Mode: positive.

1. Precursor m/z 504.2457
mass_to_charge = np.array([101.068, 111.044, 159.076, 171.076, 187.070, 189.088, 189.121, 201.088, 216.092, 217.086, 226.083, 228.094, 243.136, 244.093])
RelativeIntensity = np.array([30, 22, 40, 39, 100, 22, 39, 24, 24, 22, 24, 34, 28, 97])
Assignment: No confident match or formula. Elutes at 99 s.

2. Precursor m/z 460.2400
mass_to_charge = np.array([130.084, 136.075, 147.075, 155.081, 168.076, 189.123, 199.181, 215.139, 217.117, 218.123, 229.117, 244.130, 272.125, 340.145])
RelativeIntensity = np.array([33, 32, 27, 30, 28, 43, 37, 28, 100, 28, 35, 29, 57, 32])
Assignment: Unassigned. Elutes at 107 s.

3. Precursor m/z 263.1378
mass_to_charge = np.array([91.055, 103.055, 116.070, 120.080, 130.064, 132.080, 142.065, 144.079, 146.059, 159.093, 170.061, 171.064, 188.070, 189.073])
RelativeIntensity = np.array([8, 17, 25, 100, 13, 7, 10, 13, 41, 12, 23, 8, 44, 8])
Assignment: C14H19N2O3+; most likely C14H18N2O3 as [M+H]+. No structure assigned. Likely class: Carboxylic acids and derivatives. Confidence 0.80. Elutes at 116 s.
Assigned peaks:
  91.055 C7H7+
  103.055 C8H7+
  116.070 C5H10NO2+
  120.080 C8H10N+
  130.064 C9H8N+
  132.080 C9H10N+
  142.065 C10H8N+
  144.079 C10H10N+
  146.059 C9H8NO+
  188.070 C11H10NO2+ (loss of C3H9NO)

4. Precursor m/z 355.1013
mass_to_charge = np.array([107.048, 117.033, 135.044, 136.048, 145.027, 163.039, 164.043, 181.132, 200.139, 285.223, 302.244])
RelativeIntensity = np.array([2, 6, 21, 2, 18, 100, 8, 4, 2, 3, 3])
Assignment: Level 2: Chlorogenic Acid | C16H18O9 | [M+H]+ | O=C(C=Cc1ccc(O)c(O)c1)OC1CC(O)(C(=O)O)CC(O)C1O The spectrum does not separate it from Cryptochlorogenic acid (O=C(C=Cc1ccc(O)c(O)c1)OC1C(O)CC(O)(C(=O)O)CC1O). Class: Organooxygen compounds. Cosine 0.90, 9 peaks. Elutes at 144 s.
Assigned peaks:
  107.048 C7H7O+
  117.033 C8H5O+
  135.044 C8H7O2+
  145.027 C9H5O2+
  163.039 C9H7O3+

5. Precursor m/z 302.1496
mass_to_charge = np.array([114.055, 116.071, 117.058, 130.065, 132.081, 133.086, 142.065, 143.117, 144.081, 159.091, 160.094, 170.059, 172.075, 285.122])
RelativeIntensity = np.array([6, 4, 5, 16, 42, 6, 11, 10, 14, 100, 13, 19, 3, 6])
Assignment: Level 3: C16H19N3O3 | [M+H]+ | trp-pro or isomer | NC(Cc1c[nH]c2ccccc12)C(=O)N1CCCC1C(=O)O. (Organic acids and derivatives > Carboxylic acids and derivatives). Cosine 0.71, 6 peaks. Elutes at 190 s.
Assigned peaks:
  132.081 C9H10N+
  144.081 C10H10N+
  159.091 C10H11N2+
  170.059 C11H8NO+
  285.122 C16H17N2O3+ (loss of NH3)

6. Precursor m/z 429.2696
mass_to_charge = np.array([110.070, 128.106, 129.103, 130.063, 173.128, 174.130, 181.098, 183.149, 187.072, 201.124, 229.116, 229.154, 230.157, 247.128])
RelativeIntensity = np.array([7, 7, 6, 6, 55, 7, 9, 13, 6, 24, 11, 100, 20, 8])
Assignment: C20H37N4O6+; most likely C20H36N4O6 as [M+H]+. No structure assigned. Confidence 0.92. Elutes at 194 s.
Structure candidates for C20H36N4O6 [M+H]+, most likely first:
  CCC(C)C(NC(=O)C1CCCN1C(=O)C(NC(=O)C(N)C(C)O)C(C)C)C(=O)O (in silico), p=0.07
  CC(C)CC(NC(=O)C1CCCN1C(=O)C(NC(=O)C(N)C(C)O)C(C)C)C(=O)O (in silico), p=0.06
  something else, p=0.87
Assigned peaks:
  128.106 C7H14NO+
  130.063 C9H8N+
  173.128 C8H17N2O2+
  183.149 C10H19N2O+
  187.072 C7H11N2O4+
  201.124 C9H17N2O3+
  229.116 C10H17N2O4+
  229.154 C11H21N2O3+
  247.128 C10H19N2O5+

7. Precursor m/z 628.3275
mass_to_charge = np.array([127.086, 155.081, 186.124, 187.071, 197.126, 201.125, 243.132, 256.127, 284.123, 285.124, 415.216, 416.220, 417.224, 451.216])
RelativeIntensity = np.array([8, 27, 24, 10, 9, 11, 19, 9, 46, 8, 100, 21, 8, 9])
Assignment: C27H46N7O10+; most likely C27H45N7O10 as [M+H]+. No structure assigned. Confidence 0.95. Elutes at 199 s.
Structure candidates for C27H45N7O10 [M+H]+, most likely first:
  CCC(C)C(NC(=O)C(CCC(=O)O)NC(=O)CNC(=O)C1CCCN1C(=O)C(NC(=O)C(N)CC(N)=O)C(C)C)C(=O)O (in silico), p=0.08
  CC(C)CC(NC(=O)C(CCC(=O)O)NC(=O)CNC(=O)C1CCCN1C(=O)C(NC(=O)C(N)CC(N)=O)C(C)C)C(=O)O (in silico), p=0.03
  something else, p=0.89
Assigned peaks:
  127.086 C6H11N2O+
  155.081 C7H11N2O2+
  186.124 C8H16N3O2+
  201.125 C12H15N3+•

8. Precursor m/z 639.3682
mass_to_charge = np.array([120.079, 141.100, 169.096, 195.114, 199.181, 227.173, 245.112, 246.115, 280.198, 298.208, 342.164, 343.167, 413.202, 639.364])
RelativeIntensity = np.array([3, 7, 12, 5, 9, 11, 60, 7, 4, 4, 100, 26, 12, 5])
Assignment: C30H51N6O9+; most likely C30H50N6O9 as [M+H]+. No structure assigned. Likely class: Polypeptides. Confidence 0.94. Elutes at 201 s.
Assigned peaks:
  195.114 C10H15N2O2+
  199.181 C11H23N2O+
  245.112 C10H17N2O5+
  298.208 C10H28N5O5+
  342.164 C15H24N3O6+
  413.202 C18H29N4O7+
  639.364 C30H51N6O9+ precursor

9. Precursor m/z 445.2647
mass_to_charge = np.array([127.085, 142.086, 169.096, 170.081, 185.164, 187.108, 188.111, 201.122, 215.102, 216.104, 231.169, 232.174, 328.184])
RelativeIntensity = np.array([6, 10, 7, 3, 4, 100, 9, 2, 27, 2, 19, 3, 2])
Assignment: C20H37N4O7+; most likely C20H36N4O7 as [M+H]+. No structure assigned. Likely class: Polypeptides. Confidence 0.97. Elutes at 207 s.
Structure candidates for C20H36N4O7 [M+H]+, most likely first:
  CC(C)CC(NC(=O)C(NC(=O)C(N)CC(=O)O)C(C)C)C(=O)NC(C(=O)O)C(C)C (in silico), p=0.16
  CCC(C)C(NC(=O)C(NC(=O)C(N)CC(=O)O)C(C)C)C(=O)NC(C(=O)O)C(C)C (in silico), p=0.05
  something else, p=0.79
Assigned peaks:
  127.085 C6H11N2O+
  142.086 C7H12NO2+
  169.096 C8H13N2O2+
  185.164 C10H21N2O+
  187.108 C8H15N2O3+
  215.102 C9H15N2O4+
  231.169 C11H23N2O3+

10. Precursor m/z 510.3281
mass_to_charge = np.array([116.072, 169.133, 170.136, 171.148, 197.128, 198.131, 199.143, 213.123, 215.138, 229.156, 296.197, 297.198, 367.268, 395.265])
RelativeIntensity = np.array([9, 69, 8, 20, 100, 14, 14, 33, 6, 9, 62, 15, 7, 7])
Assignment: C25H44N5O6+; most likely C25H43N5O6 as [M+H]+. No structure assigned. Likely class: Polypeptides. Confidence 0.97. Elutes at 218 s.
Structure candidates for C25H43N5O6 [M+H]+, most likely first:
  CC(C)C(NC(=O)C1CCCN1)C(=O)NC(C(=O)NC(C(=O)N1CCCC1C(=O)O)C(C)C)C(C)C (in silico), p=0.16
  CC(C)C(N)C(=O)NC(C(=O)N1CCCC1C(=O)NC(C(=O)N1CCCC1C(=O)O)C(C)C)C(C)C, p=0.08
  CC(C)C(N)C(=O)NC(C(=O)NC(C(=O)N1CCCC1C(=O)N1CCCC1C(=O)O)C(C)C)C(C)C, p=0.07
  something else, p=0.69
Assigned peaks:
  169.133 C9H17N2O+
  171.148 C9H19N2O+
  197.128 C10H17N2O2+
  199.143 C10H19N2O2+
  213.123 C10H17N2O3+
  215.138 C10H19N2O3+
  296.197 C15H26N3O3+
  367.268 C19H35N4O3+
  395.265 C20H35N4O4+

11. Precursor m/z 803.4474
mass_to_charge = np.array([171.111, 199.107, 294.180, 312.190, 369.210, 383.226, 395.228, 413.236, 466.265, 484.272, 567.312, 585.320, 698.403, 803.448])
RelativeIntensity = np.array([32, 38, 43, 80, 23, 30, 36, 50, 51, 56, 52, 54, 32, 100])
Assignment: C35H63N8O13+; most likely C35H62N8O13 as [M+H]+. No structure assigned. Likely class: Polypeptides. Confidence 0.96. Elutes at 229 s.
Assigned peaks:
  199.107 C9H15N2O3+
  294.180 C15H24N3O3+
  698.403 C32H56N7O10+
  803.448 C35H63N8O13+ precursor

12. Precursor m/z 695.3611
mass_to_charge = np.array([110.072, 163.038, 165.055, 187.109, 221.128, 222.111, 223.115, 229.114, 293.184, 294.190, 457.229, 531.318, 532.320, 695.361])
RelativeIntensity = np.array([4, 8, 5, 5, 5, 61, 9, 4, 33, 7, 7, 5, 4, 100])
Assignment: C37H51N4O9+; most likely C37H50N4O9 as [M+H]+. No structure assigned. Likely class: Phenols. Confidence 0.93. Elutes at 237 s.
Structure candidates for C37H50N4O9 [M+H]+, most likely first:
  NCCCN(CCCCN(CCCNC(=O)CCc1ccc(O)c(O)c1)C(=O)CCc1ccc(O)c(O)c1)C(=O)CCc1ccc(O)c(O)c1, p=0.19
  O=C(CCc1ccc(O)c(O)c1)NCCCNCCCCN(CCCNC(=O)CCc1ccc(O)c(O)c1)C(=O)CCc1ccc(O)c(O)c1 (in silico), p=0.19
  something else, p=0.62
Assigned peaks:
  163.038 C9H7O3+
  165.055 C9H9O3+
  221.128 C12H17N2O2+
  222.111 C12H16NO3+
  229.114 C5H17N4O6+
  293.184 C16H25N2O3+
  695.361 C37H51N4O9+ precursor

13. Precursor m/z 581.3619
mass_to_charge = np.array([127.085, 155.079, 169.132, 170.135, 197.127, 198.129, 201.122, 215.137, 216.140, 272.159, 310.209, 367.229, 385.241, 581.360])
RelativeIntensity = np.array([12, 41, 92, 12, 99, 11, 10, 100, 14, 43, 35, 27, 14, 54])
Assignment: C28H49N6O7+; most likely C28H48N6O7 as [M+H]+. No structure assigned. Likely class: Polypeptides. Confidence 0.96. Elutes at 239 s.
Structure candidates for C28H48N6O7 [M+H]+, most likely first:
  CC(C)CC(NC(=O)C(NC(=O)C1CCCN1)C(C)C)C(=O)NCC(=O)N1CCCC1C(=O)NC(C(=O)O)C(C)C, p=0.19
  something else, p=0.81
Assigned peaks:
  155.079 C5H9N5O+•
  197.127 C10H17N2O2+
  201.122 C9H17N2O3+
  215.137 C10H19N2O3+
  272.159 C12H22N3O4+
  367.229 C13H31N6O6+
  581.360 C28H49N6O7+ precursor

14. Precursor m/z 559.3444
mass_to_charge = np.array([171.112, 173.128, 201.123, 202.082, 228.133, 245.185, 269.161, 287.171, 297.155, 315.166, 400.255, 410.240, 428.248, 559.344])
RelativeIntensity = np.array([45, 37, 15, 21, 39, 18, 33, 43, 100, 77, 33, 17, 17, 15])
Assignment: C25H47N6O8+; most likely C25H46N6O8 as [M+H]+. No structure assigned. Confidence 0.94. Elutes at 245 s.
Assigned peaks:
  171.112 C8H15N2O2+
  173.128 C8H17N2O2+
  201.123 C9H17N2O3+
  202.082 C7H12N3O4+
  228.133 C10H18N3O3+
  245.185 C12H25N2O3+
  269.161 C12H21N4O3+
  287.171 C12H23N4O4+
  315.166 C13H23N4O5+
  400.255 C18H34N5O5+
  428.248 C19H34N5O6+
  559.344 C25H47N6O8+ precursor

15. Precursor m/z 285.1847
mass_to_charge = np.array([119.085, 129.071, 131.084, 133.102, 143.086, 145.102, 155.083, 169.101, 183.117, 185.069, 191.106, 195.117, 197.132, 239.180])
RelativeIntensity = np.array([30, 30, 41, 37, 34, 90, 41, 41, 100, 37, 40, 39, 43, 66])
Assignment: Ion formula C19H25O2+; adduct and structure open. Confidence 0.99. Elutes at 276 s.
Assigned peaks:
  119.085 C9H11+
  129.071 C10H9+
  131.084 C10H11+
  143.086 C11H11+
  145.102 C11H13+
  169.101 C13H13+
  183.117 C14H15+
  191.106 C12H15O2+ (loss of C7H10)
  195.117 C15H15+ (loss of C4H10O2)
  197.132 C15H17+ (loss of C4H8O2)
  239.180 C18H23+ (loss of CH2O2)

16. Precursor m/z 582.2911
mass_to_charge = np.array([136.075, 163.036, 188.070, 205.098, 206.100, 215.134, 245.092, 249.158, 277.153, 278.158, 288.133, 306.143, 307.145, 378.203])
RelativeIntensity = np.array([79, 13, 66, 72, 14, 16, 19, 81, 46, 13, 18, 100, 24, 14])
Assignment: C30H40N5O7+; most likely C30H39N5O7 as [M+H]+. No structure assigned. Likely class: Polypeptides. Confidence 0.97. Elutes at 278 s.
Structure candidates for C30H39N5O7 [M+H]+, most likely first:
  CCC(C)C(NC(=O)C(N)Cc1ccc(O)cc1)C(=O)NC(C(=O)NC(Cc1c[nH]c2ccccc12)C(=O)O)C(C)O (in silico), p=0.09
  CC(C)CC(NC(=O)C(N)Cc1ccc(O)cc1)C(=O)NC(C(=O)NC(Cc1c[nH]c2ccccc12)C(=O)O)C(C)O (in silico), p=0.06
  something else, p=0.85
Assigned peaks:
  136.075 C8H10NO+
  163.036 C7H5N3O2+•
  188.070 C11H10NO2+
  205.098 C11H13N2O2+
  245.092 C13H13N2O3+
  249.158 C14H21N2O2+
  277.153 C15H21N2O3+
  288.133 C15H18N3O3+
  306.143 C15H20N3O4+

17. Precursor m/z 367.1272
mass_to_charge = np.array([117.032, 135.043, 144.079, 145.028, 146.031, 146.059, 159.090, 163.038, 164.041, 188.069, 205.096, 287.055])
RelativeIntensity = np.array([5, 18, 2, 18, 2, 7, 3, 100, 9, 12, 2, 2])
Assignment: Level 2: N-Caffeoyltryptophan | C20H18N2O5 | [M+H]+ | O=C(C=Cc1ccc(O)c(O)c1)NC(Cc1c[nH]c2ccccc12)C(=O)O. Class: Organic acids and derivatives > Carboxylic acids and derivatives. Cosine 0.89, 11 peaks. Elutes at 311 s.
Assigned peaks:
  117.032 C8H5O+
  135.043 C8H7O2+ (piece *C=Cc1ccc(O)c(O)c1)
  145.028 C9H5O2+
  146.059 C9H8NO+
  159.090 C10H11N2+ tryptophan immonium
  163.038 C9H7O3+ caffeoyl acylium
  188.069 C11H10NO2+ (piece *C(Cc1c[nH]c2ccccc12)C(=O)O)
  205.096 C11H13N2O2+ (piece *NC(Cc1c[nH]c2ccccc12)C(=O)O)

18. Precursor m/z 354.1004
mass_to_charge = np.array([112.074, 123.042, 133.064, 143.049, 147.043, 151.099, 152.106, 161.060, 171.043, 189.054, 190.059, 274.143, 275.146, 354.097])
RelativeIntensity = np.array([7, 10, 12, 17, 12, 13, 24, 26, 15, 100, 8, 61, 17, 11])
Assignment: C16H20NO6S+; most likely C16H19NO6S as [M+H]+. No structure assigned. Confidence 0.95. Elutes at 320 s.
Structure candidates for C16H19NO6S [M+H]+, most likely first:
  O=C(C=CC=Cc1ccc(O)c(OS(=O)(=O)O)c1)N1CCCCC1 (in silico), p=0.08
  O=C(C=CC=Cc1ccc(OS(=O)(=O)O)c(O)c1)N1CCCCC1 (in silico), p=0.07
  something else, p=0.85
Assigned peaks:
  133.064 C9H9O+
  143.049 C10H7O+
  147.043 C9H7O2+
  151.099 C9H13NO+•
  152.106 C9H14NO+
  161.060 C10H9O2+
  171.043 C11H7O2+
  189.054 C11H9O3+
  274.143 C16H20NO3+ (loss of SO3)
  354.097 C16H20NO6S+ precursor

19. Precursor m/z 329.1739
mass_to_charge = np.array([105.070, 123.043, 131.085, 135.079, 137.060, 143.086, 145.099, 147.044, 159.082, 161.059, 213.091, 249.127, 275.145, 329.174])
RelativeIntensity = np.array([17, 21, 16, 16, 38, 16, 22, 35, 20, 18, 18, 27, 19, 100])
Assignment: Ion formula C20H25O4+; adduct and structure open. Confidence 0.99. Elutes at 332 s.
Structure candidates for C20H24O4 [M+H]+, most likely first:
  C#CC1(O)CCC2C3CC(=O)C4=CC(=O)CCC4C3C(O)CC21C (in silico), p=0.08
  C#CC1(O)CCC2C3CC(=O)C4=CC(=O)CCC4C3CC(O)C21C (in silico), p=0.04
  Crocetin, CC(C=CC=C(C)C(=O)O)=CC=CC=C(C)C=CC=C(C)C(=O)O, p=0.03
  something else, p=0.85
Assigned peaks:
  105.070 C8H9+
  123.043 C7H7O2+
  131.085 C10H11+
  137.060 C8H9O2+
  143.086 C11H11+
  147.044 C9H7O2+
  161.059 C10H9O2+
  213.091 C14H13O2+
  249.127 C18H17O+ (loss of C2H8O3)
  329.174 C20H25O4+ precursor

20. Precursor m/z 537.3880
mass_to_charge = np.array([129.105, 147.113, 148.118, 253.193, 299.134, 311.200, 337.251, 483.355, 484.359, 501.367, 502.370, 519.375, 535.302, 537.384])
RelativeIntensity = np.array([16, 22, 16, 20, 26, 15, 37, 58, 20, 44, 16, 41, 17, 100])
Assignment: C30H53N2O6+; most likely C30H52N2O6 as [M+H]+. No structure assigned. Likely class: Steroids and steroid derivatives. Confidence 0.98. Elutes at 340 s.
Structure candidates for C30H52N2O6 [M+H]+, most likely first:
  Lys-CA, CC(CCC(=O)NC(CCCCN)C(=O)O)C1CCC2C3C(O)CC4CC(O)CCC4(C)C3CC(O)C12C, p=0.35
  CC(CCC(=O)NC(CCCCN)C(=O)O)C1C(O)CC2C3C(O)CC4CC(O)CCC4(C)C3CCC21C (in silico), p=0.14
  something else, p=0.51
Assigned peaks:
  147.113 C6H15N2O2+
  253.193 C19H25+
  299.134 C14H21NO6+•
  483.355 C30H47N2O3+ (loss of 3 H2O)
  501.367 C30H49N2O4+ (loss of 2 H2O)
  519.375 C30H51N2O5+ (loss of H2O)
  537.384 C30H53N2O6+ precursor

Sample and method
The study covers: Homo sapiens, Rattus norvegicus
Instrument: maXis
Preparation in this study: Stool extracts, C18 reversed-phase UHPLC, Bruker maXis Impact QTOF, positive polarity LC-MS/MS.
Material: stool
Method: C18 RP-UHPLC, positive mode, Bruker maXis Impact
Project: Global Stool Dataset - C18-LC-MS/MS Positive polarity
